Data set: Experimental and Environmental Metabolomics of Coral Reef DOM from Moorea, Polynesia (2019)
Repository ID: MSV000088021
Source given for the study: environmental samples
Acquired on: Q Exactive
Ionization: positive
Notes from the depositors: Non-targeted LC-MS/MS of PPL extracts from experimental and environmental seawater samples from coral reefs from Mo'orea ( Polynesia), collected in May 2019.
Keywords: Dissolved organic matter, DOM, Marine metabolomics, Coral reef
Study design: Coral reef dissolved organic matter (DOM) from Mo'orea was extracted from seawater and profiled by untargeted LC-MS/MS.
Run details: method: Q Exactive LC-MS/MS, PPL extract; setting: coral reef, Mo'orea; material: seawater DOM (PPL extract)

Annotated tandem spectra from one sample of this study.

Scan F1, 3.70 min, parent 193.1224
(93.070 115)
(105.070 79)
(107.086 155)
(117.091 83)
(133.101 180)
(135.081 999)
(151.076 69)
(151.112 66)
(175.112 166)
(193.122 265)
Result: Peaks explained: 175.112 C12H15O+, 135.081 C9H11O+, 117.091 C6H13O2+, 107.086 C8H11+, 105.070 C8H9+, 93.070 C7H9+. Ion formula C12H17O2+; adduct and structure open. Estimated probability 1.00.

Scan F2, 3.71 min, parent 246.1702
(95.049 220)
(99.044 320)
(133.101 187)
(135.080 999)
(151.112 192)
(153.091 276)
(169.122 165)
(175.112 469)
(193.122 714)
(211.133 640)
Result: Assigned ions: 211.133 C12H19O3+, 193.122 C12H17O2+, 175.112 C12H15O+, 153.091 C9H13O2+, 135.080 C9H11O+, 99.044 C5H7O2+. Ion formula C12H24NO4+; adduct and structure open. Estimated probability 1.00.

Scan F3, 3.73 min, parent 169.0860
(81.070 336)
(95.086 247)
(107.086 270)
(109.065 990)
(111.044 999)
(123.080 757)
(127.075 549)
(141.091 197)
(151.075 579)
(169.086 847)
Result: Assigned ions: 151.075 C9H11O2+, 127.075 C7H11O2+, 111.044 C6H7O2+, 109.065 C7H9O+, 107.086 C8H11+, 81.070 C6H9+. Ion formula C9H13O3+; adduct and structure open. Estimated probability 1.00.
Candidates for C9H12O3 [M+H]+, with the chance of each: 3-methyl-2-(3-oxobutyl)-2H-furan-5-one, CC(=O)CCC1OC(=O)C=C1C, p=0.18; Epoxyoxophorone, CC1(C)CC(=O)C2OC2(C)C1=O, p=0.04; 2-(3-oxobutyl)cyclopentane-1,3-dione, CC(=O)CCC1C(=O)CCC1=O, p=0.03; CC(=O)CCC1=C(C)COC1=O (in silico), p=0.03; none of these, p=0.72

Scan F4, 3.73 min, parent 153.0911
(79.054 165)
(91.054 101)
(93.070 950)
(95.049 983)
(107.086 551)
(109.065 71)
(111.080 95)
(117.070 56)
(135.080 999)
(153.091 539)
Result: Assigned ions: 135.080 C9H11O+, 107.086 C8H11+, 95.049 C6H7O+, 93.070 C7H9+. Ion formula C9H13O2+; adduct and structure open. Estimated probability 1.00.

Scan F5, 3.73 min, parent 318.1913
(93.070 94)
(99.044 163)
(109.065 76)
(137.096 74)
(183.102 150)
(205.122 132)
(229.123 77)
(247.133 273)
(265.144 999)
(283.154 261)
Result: Assigned ions: 283.154 C15H23O5+, 265.144 C15H21O4+, 247.133 C15H19O3+, 99.044 C5H7O2+. Likely formula C15H24O6 ([M+NH4]+, ion C15H28NO6+). Estimated probability 0.97.

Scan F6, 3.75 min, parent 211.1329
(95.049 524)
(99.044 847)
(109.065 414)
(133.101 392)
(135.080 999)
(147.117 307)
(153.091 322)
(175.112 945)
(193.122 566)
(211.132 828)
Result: Ion formula C12H19O3+; adduct and structure open. Estimated probability 1.00.

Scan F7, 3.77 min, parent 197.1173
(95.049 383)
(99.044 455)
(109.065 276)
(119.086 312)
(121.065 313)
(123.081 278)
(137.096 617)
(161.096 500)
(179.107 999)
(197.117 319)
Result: Peaks explained: 179.107 C11H15O2+, 161.096 C11H13O+, 137.096 C9H13O+, 99.044 C5H7O2+. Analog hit: 5-(6-Methyl-6-hydroxyheptyl)furan-2(5H)-one | CC(C)(O)CCCCCC1C=CC(=O)O1 | [M+H-H2O]+ | delta +1.9793 | +O -CH2. That gives C11H17O3+. The formula is firmer than the structure.

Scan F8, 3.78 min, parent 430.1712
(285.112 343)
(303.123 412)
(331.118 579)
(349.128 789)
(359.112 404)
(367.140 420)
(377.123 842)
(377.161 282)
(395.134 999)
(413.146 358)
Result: Fragment formulas: 395.134 C19H23O9+, 377.123 C19H21O8+, 349.128 C18H21O7+, 331.118 C18H19O6+. Likely formula C19H24O10 ([M+NH4]+, ion C19H28NO10+). Estimated probability 0.96.

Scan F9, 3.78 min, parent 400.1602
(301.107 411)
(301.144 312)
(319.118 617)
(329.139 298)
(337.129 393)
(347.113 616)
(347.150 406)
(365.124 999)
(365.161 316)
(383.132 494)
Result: Fragment formulas: 365.124 C18H21O8+, 347.113 C18H19O7+, 319.118 C17H19O6+. Likely formula C18H22O9 ([M+NH4]+, ion C18H26NO9+). Estimated probability 0.99.

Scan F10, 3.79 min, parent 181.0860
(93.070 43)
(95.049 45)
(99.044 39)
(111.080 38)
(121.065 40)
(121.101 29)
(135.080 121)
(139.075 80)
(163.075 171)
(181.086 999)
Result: Fragments: 163.075 C10H11O2+, 139.075 C8H11O2+, 135.080 C9H11O+, 95.049 C6H7O+. Ion formula C10H13O3+; adduct and structure open. Estimated probability 1.00.

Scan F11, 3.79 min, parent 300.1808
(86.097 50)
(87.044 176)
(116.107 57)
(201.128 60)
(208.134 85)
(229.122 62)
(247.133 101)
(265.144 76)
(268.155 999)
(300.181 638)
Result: Assigned ions: 268.155 C14H22NO4+, 87.044 C4H7O2+. Ion formula C15H26NO5+; adduct and structure open. Estimated probability 1.00.

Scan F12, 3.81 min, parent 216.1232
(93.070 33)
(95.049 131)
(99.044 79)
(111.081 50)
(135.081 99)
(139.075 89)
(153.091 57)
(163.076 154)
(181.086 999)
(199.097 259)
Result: Likely formula C10H14O4 ([M+NH4]+, ion C10H18NO4+). Estimated probability 0.97.

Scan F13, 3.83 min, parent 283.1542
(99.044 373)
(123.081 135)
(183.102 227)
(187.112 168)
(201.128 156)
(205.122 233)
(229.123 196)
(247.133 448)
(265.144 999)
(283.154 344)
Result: Ion formula C15H23O5+; adduct and structure open. Estimated probability 1.00.

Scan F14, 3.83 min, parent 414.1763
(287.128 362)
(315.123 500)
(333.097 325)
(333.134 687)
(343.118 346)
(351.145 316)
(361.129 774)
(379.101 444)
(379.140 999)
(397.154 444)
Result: Main product ions: 379.140 C19H23O8+, 361.129 C19H21O7+, 333.134 C18H21O6+, 315.123 C18H19O5+. Likely formula C19H24O9 ([M+NH4]+, ion C19H28NO9+). Estimated probability 0.98.

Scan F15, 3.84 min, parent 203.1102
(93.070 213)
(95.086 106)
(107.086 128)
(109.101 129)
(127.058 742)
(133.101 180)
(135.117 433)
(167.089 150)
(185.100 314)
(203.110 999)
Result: Fragments: 185.100 C10H17OS+, 135.117 C10H15+, 127.058 C7H11S+, 93.070 C7H9+. Ion formula C10H19O2S+; adduct and structure open. Estimated probability 0.98.

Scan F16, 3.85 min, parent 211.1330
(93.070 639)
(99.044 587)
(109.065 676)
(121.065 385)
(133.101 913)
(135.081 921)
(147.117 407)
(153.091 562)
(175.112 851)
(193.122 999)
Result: Main product ions: 193.122 C12H17O2+, 175.112 C12H15O+, 135.081 C9H11O+, 109.065 C7H9O+. Likely formula C12H18O3 ([M+H]+, ion C12H19O3+). Estimated probability 0.81.

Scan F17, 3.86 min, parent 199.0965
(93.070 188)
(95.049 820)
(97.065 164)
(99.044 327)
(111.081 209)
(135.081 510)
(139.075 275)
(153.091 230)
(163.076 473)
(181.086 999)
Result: Main product ions: 181.086 C10H13O3+, 163.076 C10H11O2+, 139.075 C8H11O2+, 135.081 C9H11O+, 99.044 C5H7O2+, 95.049 C6H7O+. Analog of Loliolide (CC1(C)CC(O)CC2(C)OC(=O)C=C12); mass difference +1.9793, +O -CH2. Likely C10H14O4, observed as [M+H]+. The link is tentative. Possibly an in-source product of F12.

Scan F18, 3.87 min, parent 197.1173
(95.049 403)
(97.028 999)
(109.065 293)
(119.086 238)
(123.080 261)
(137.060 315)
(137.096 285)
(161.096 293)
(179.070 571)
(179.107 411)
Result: Fragments: 179.107 C11H15O2+, 137.060 C8H9O2+, 97.028 C5H5O2+, 95.049 C6H7O+. Ion formula C11H17O3+; adduct and structure open. Estimated probability 0.99.

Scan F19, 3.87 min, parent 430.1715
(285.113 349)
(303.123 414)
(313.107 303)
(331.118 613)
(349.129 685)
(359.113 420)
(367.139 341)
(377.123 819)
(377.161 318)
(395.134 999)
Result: Likely formula C19H24O10 ([M+NH4]+, ion C19H28NO10+). Estimated probability 0.98.

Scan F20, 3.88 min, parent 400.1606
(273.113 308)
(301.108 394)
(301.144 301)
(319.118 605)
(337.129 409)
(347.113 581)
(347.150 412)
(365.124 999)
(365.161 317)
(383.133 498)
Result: Fragment formulas: 365.124 C18H21O8+, 347.113 C18H19O7+, 337.129 C17H21O7+, 319.118 C17H19O6+. Likely formula C18H22O9 ([M+NH4]+, ion C18H26NO9+). Estimated probability 0.99.

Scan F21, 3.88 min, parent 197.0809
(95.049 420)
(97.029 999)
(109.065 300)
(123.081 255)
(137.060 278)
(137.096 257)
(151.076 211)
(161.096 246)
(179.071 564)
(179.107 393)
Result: Fragment formulas: 179.071 C10H11O3+, 109.065 C7H9O+, 97.029 C5H5O2+, 95.049 C6H7O+. Ion formula C10H13O4+; adduct and structure open. Estimated probability 1.00.

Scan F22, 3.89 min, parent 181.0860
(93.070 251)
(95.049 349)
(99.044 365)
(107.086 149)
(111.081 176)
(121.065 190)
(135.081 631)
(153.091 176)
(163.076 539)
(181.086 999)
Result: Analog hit: 3,4-dihydroxyphenylglycol | OCC(O)c1ccc(O)c(O)c1 | [M+H-H2O]+ | delta +28.0313 | +C2H4. Ion formula C10H13O3+. The link is tentative. May be an in-source fragment of F17.

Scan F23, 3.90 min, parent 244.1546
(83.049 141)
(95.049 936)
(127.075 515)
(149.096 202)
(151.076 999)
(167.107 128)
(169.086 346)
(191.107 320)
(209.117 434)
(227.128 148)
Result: Fragment formulas: 209.117 C12H17O3+, 191.107 C12H15O2+, 169.086 C9H13O3+, 151.076 C9H11O2+, 127.075 C7H11O2+, 95.049 C6H7O+. Ion formula C12H22NO4+; adduct and structure open. Estimated probability 1.00.

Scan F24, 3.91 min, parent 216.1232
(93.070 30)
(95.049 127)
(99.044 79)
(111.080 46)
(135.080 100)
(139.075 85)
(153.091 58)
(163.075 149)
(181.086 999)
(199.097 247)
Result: Fragments: 199.097 C10H15O4+, 181.086 C10H13O3+, 163.075 C10H11O2+, 95.049 C6H7O+. Ion formula C10H18NO4+; adduct and structure open. Estimated probability 1.00.

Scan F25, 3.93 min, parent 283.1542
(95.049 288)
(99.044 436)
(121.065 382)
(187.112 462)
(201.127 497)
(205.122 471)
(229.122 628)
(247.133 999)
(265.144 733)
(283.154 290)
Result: Assigned ions: 265.144 C15H21O4+, 247.133 C15H19O3+. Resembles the [M+H]+ spectrum of Verrucarol (CC1=CC2OC3CC(O)C(C)(C2(CO)CC1)C31CO1, m/z 267.1591); the precursor differs by +O. Formula C15H22O5, [M+H]+. Treat the relationship as a lead only.

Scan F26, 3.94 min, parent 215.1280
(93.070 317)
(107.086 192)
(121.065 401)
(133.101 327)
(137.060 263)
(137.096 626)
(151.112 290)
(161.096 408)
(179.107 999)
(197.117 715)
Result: Fragment formulas: 197.117 C11H17O3+, 179.107 C11H15O2+, 137.096 C9H13O+. Ion formula C11H19O4+; adduct and structure open. Estimated probability 1.00.

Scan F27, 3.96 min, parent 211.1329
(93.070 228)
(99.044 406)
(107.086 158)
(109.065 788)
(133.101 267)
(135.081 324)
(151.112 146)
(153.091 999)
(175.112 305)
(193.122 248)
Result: Fragments: 153.091 C9H13O2+, 135.081 C9H11O+, 109.065 C7H9O+, 99.044 C5H7O2+. Ion formula C12H19O3+; adduct and structure open. Estimated probability 1.00.

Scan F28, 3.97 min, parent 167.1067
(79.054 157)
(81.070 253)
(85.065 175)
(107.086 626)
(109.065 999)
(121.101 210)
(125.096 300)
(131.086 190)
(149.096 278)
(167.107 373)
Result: Peaks explained: 109.065 C7H9O+, 107.086 C8H11+. Ion formula C10H15O2+; adduct and structure open. Estimated probability 1.00.

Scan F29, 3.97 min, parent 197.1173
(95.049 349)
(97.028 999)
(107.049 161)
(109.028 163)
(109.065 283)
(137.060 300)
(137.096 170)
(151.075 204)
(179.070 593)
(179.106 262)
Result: Peaks explained: 179.106 C11H15O2+, 151.075 C9H11O2+, 137.060 C8H9O2+, 109.065 C7H9O+, 97.028 C5H5O2+, 95.049 C6H7O+. Ion formula C11H17O3+; adduct and structure open. Estimated probability 1.00. May be an in-source fragment of F26.

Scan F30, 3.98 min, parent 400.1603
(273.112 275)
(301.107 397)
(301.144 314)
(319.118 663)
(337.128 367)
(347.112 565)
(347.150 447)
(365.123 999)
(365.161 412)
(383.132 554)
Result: Assigned ions: 365.123 C18H21O8+, 347.112 C18H19O7+, 337.128 C17H21O7+, 319.118 C17H19O6+, 301.107 C17H17O5+, 273.112 C16H17O4+. Likely formula C18H22O9 ([M+NH4]+, ion C18H26NO9+). Estimated probability 0.98.

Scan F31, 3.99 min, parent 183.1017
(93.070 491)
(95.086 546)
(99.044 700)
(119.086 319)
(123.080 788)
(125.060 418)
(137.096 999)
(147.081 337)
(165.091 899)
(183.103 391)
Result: Fragments: 165.091 C10H13O2+, 137.096 C9H13O+, 99.044 C5H7O2+. Ion formula C10H15O3+; adduct and structure open. Estimated probability 1.00.

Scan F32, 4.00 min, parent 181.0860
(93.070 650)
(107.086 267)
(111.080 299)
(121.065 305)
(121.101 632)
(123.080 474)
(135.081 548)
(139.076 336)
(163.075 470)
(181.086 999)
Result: Ion formula C10H13O3+; adduct and structure open. Estimated probability 1.00.

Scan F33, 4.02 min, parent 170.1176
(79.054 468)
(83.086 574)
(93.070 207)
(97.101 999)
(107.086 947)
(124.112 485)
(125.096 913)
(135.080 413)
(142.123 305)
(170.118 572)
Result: Main product ions: 125.096 C8H13O+, 107.086 C8H11+, 97.101 C7H13+, 83.086 C6H11+. Ion formula C9H16NO2+; adduct and structure open. Estimated probability 1.00.

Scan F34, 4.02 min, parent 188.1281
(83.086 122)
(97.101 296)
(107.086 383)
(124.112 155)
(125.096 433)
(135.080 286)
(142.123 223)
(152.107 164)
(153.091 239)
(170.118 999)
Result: Assigned ions: 170.118 C9H16NO2+, 125.096 C8H13O+, 107.086 C8H11+. Likely formula C9H17NO3 ([M+H]+, ion C9H18NO3+). Estimated probability 0.98.
Candidates for C9H17NO3 [M+H]+, with the chance of each: 9-amino-9-oxononanoic acid, NC(=O)CCCCCCCC(=O)O, p=0.33; 8-amino-7-oxononanoic acid, CC(N)C(=O)CCCCCC(=O)O, p=0.07; 8-amino-2-methyl-8-oxooctanoic acid, CC(CCCCCC(N)=O)C(=O)O, p=0.05; none of these, p=0.55

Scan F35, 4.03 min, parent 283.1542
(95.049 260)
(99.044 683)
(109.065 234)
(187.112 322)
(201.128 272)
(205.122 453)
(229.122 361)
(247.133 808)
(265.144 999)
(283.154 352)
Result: Fragment formulas: 265.144 C15H21O4+, 247.133 C15H19O3+, 229.122 C15H17O2+, 205.122 C13H17O2+, 187.112 C13H15O+, 99.044 C5H7O2+. Ion formula C15H23O5+; adduct and structure open. Estimated probability 1.00.

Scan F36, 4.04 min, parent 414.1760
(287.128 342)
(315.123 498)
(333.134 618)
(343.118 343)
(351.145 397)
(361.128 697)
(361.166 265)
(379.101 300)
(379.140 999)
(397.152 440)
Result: Peaks explained: 379.140 C19H23O8+, 361.128 C19H21O7+, 333.134 C18H21O6+, 315.123 C18H19O5+. Likely formula C19H24O9 ([M+NH4]+, ion C19H28NO9+). Estimated probability 0.99.

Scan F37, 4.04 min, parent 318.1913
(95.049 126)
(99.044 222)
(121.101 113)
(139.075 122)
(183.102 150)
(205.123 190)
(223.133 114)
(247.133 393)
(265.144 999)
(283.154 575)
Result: Fragments: 283.154 C15H23O5+, 265.144 C15H21O4+, 247.133 C15H19O3+. Likely formula C15H24O6 ([M+NH4]+, ion C15H28NO6+). Estimated probability 0.96.

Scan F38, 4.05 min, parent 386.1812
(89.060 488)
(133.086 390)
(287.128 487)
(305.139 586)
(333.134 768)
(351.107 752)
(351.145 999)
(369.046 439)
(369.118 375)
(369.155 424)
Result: Assigned ions: 351.145 C18H23O7+, 333.134 C18H21O6+, 305.139 C17H21O5+, 89.060 C4H9O2+. Likely formula C18H24O8 ([M+NH4]+, ion C18H28NO8+). Estimated probability 0.96.
